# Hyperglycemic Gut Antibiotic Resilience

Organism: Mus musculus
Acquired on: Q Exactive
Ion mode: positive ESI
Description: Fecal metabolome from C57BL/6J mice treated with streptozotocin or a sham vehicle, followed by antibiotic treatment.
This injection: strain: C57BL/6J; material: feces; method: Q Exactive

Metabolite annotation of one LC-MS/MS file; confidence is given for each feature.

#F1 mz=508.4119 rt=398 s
Major, 10-100%	84.0809 [C5H10N+]; 508.4116 [C29H54N3O4+ (precursor)]; 72.0809 [C4H10N+]; 409.3427 [C24H45N2O3+ (C5H9NO lost)]
Minor, 0-10%	130.0865 [C6H12NO2+]; 147.1127 [C6H15N2O2+]; 55.0547 [C4H7+]; 346.3113; 129.1023; 81.0701; 56.0497; 93.0699; 95.0857; 67.0545; 70.0651; 69.0700; 105.0697; 121.1018; 444.9619
What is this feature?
C29H54N3O4+; most likely C29H53N3O4 as [M+H]+. No structure assigned. Class: Carboxylic acids and derivatives.
Ranked candidates for C29H53N3O4 [M+H]+: 0.07 CCCCCC=CCC=CCCCCCCCC(=O)NC(CCCCN)C(=O)NC(C(=O)O)C(C)C (in silico); 0.03 CCCCCC=CCC=CCCCCCCCC(=O)NC(C(=O)NC(CCCCN)C(=O)O)C(C)C (in silico); 0.03 CCCCCC=CCC=CCCCCCCCC(=O)NCCCCC(NC(=O)C(N)C(C)C)C(=O)O (in silico); 0.87 something else

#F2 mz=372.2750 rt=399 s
Major, 10-100%	85.0286 [C4H5O2+]; 277.1802 [C17H25O3+ (C3H13NO2 lost)]; 137.0602 [C8H9O2+]
Minor, 0-10%	84.0810 [C5H10N+]; 81.0701 [C6H9+]; 269.2673; 295.1895 [C17H27O4+ (C3H11NO lost)]; 268.2632 [C17H34NO+]; 60.0810 [C3H10N+]; 57.0702 [C4H9+]; 95.0857 [C7H11+]; 57.0337 [C3H5O+]; 263.1696; 70.0653; 84.0620
Annotation?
CAR 13:1;O, C20H37NO5, [M+H]+; acylcarnitine by its class-specific fragments. The places of the oxygens and of any double bond are not determined.

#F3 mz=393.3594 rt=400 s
Major, 10-100%	393.3590 [C23H45N4O+ (precursor)]; 72.0809 [C4H10N+]; 114.1028 [C5H12N3+]; 334.3097
Minor, 0-10%	67.0544 [C5H7+]; 333.3272 [C22H41N2+ (CH4N2O lost)]; 97.0761 [C5H9N2+]; 95.0858 [C7H11+]; 81.0699 [C6H9+]; 55.0545 [C4H7+]; 376.3319 [C23H42N3O+ (NH3 lost)]; 112.9998; 69.0700 [C5H9+]; 110.0713 [C5H8N3+]; 93.0697 [C7H9+]; 109.1012 [C8H13+]; 169.0269; 83.0857 [C6H11+]; 115.0868 [C5H11N2O+]; 107.0852 [C8H11+]; 57.0702 [C4H9+]; 155.0108; 156.0772; 91.0541 [C7H7+]; 79.0544 [C6H7+]; 376.8905; 125.1059; 105.0702 [C8H9+]; 85.0284; 57.0337 [C3H5O+]; 104.0609; 55.0293
What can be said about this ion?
C23H45N4O+; most likely C23H44N4O as [M+H]+. No structure assigned.

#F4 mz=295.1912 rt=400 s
Major, 10-100%	137.0600 [C8H9O2+]; 277.1799 [C17H25O3+ (H2O lost)]; 81.0700 [C6H9+]; 109.0649 [C7H9O+]; 111.0444 [C6H7O2+]; 249.1851 [C16H25O2+ (CH2O2 lost)]
Minor, 0-10%	231.1738 [C16H23O+ (CH2O2 + H2O lost)]; 67.0544 [C5H7+]; 55.0182 [C3H3O+]; 69.0700 [C5H9+]; 95.0856 [C7H11+]; 295.1913 [C17H27O4+ (precursor)]; 79.0543 [C6H7+]; 93.0700 [C7H9+]; 203.1796 [C15H23+ (C2H4O4 lost)]; 55.0546 [C4H7+]; 133.1017 [C10H13+]; 107.0857 [C8H11+]; 125.0599 [C7H9O2+]; 121.1014; 161.0964; 147.1170; 277.2141; 119.0858; 135.1172; 57.0703; 109.1017; 151.0758; 91.0543; 105.0700; 163.1122; 131.0860; 111.0806; 221.1908; 175.1121; 149.0964
What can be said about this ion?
C17H27O4+; most likely C17H26O4 as [M+H]+. No structure assigned.

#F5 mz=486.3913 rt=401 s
Major, 10-100%	84.0809 [C5H10N+]; 486.3907 [C26H52N3O5+ (precursor)]; 314.2769; 74.0601 [C3H8NO+]
Minor, 0-10%	385.3416 [C22H45N2O3+]; 130.0866 [C6H12NO2+]; 57.0702 [C4H9+]; 129.1023 [C6H13N2O+]; 56.0498 [C3H6N+]; 322.3111 [C21H40NO+]; 147.1128; 313.2735; 71.0856; 84.0445; 468.3807; 81.0698; 85.1014; 69.0700; 109.1010; 98.9842; 425.3365; 167.1186; 57.0338; 95.0856; 67.0543; 93.0698; 54.0431; 83.0856; 79.0539; 126.0222; 435.0089; 187.1082; 55.0546; 70.0655; 225.1479; 96.0889
Best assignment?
C26H52N3O5+; most likely C26H51N3O5 as [M+H]+. No structure assigned.
Ranked candidates for C26H51N3O5 [M+H]+: 0.14 CCCCCCCCCCCCCCCC(=O)NC(CCCCN)C(=O)NC(C(=O)O)C(C)O; 0.05 CCCCCCCCCCCCCCCC(=O)NCCCCC(N)C(=O)NC(C(=O)O)C(C)O (in silico); 0.81 something else

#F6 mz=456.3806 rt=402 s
Major, 10-100%	84.0809 [C5H10N+]; 456.3815 [C25H50N3O4+ (precursor)]; 85.0285 [C4H5O2+]; 385.3423 [C22H45N2O3+ (C3H5NO lost)]; 130.0865 [C6H12NO2+]
Minor, 0-10%	129.1025 [C6H13N2O+]; 322.3107 [C21H40NO+]; 147.1128 [C6H15N2O2+]; 98.9843; 155.0106; 271.2270 [C16H31O3+]; 60.0811 [C3H10N+]; 88.0394 [C3H6NO2+]; 95.0859; 57.0701; 67.0545; 69.0700; 81.0699; 71.0857; 121.1011; 93.0700; 277.2176; 55.0546; 57.0338; 56.0498; 135.1167; 83.0857; 79.0544; 86.0965; 438.3673; 107.0858; 85.1013; 144.1029; 106.0503; 351.1932; 395.3263
Best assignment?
C25H50N3O4+; most likely C25H49N3O4 as [M+H]+. No structure assigned. Class: Carboxylic acids and derivatives.

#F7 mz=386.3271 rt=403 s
Major, 10-100%	85.0285 [C4H5O2+]; 386.3274 [C22H44NO4+ (precursor)]; 105.0701 [C8H9+]; 60.0811 [C3H10N+]
Minor, 0-10%	327.2524 [C19H35O4+ (C3H9N lost)]; 57.0338 [C3H5O+]; 84.0809; 57.0701; 67.0544; 130.0501; 95.0856; 144.1025; 213.8774; 55.0546; 81.0701; 71.0857; 307.0627; 84.8734; 381.8625; 65.0440; 57.0186
Identity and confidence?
acylcarnitine; CAR 15:0; C22H43NO4; [M+H]+.

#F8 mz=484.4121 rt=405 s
Major, 10-100%	84.0809 [C5H10N+]; 484.4113 [C27H54N3O4+ (precursor)]; 72.0809 [C4H10N+]; 385.3425 [C22H45N2O3+ (C5H9NO lost)]
Minor, 0-10%	130.0865 [C6H12NO2+]; 313.2742 [C19H37O3+]; 55.0546 [C4H7+]; 129.1024 [C6H13N2O+]; 147.1130 [C6H15N2O2+]; 57.0702; 322.3097; 71.0857; 95.0856; 56.0498; 81.0698; 85.1013; 85.0842; 98.9842; 67.0544; 70.0653; 109.1014; 155.0099
Annotation?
C27H54N3O4+; most likely C27H53N3O4 as [M+H]+. No structure assigned. Class: Carboxylic acids and derivatives.
